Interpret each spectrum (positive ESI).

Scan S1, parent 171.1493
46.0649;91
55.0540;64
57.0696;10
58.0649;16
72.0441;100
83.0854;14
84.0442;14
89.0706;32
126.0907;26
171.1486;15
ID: C9H19N2O+; most likely C9H18N2O as [M+H]+. No structure assigned. tR 13.2 min. Energy setting: 35.
Peak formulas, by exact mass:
46.0649: C2H8N+ (C7H11NO lost)
55.0540: C4H7+ (C5H12N2O lost)
57.0696: C4H9+ (C5H10N2O lost)
58.0649: C3H8N+ (C6H11NO lost)
72.0441: C3H6NO+ (C6H13N lost)
83.0854: C6H11+ (C3H8N2O lost)
84.0442: C4H6NO+ (C5H13N lost)
89.0706: C3H9N2O+ (C6H10 lost)
126.0907: C7H12NO+ (C2H7N lost)
171.1486: C9H19N2O+ (precursor)
Candidates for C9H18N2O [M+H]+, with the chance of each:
3-Cyclohexyl-1,1-dimethylurea, CN(C)C(=O)NC1CCCCC1 (19%)
other (81%)

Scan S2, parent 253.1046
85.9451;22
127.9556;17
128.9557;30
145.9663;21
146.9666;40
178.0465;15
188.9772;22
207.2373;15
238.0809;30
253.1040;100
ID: No confident match or formula. tR 13.3 min. Energy setting: 35.

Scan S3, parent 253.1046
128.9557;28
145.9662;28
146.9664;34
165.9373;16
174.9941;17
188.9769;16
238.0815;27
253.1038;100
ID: Unknown. tR 13.0 min. Energy setting: 35.

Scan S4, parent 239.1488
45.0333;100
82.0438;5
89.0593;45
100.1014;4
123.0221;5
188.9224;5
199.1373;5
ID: Best ion formula, uncertain: C10H23O6+. tR 13.7 min. Energy setting: 35.
Peak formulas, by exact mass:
45.0333: C2H5O+ (C8H18O5 lost)
89.0593: C4H9O2+ (C6H14O4 lost)
Candidates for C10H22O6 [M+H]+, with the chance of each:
pentaethylene glycol, OCCOCCOCCOCCOCCO (22%)
other (78%)

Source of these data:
Organism or sample type: Homo sapiens
Acquired on: Thermo Orbitrap Fusion Lumos Tribrid
Run details: treatment: CD19 CAR T cell therapy; clinical group: leukemia, short-term responder to CD19 CAR T therapy; method: HILIC positive; material: bone marrow serum; time: day 28 after CAR T infusion; outcome: Short term responders
Study: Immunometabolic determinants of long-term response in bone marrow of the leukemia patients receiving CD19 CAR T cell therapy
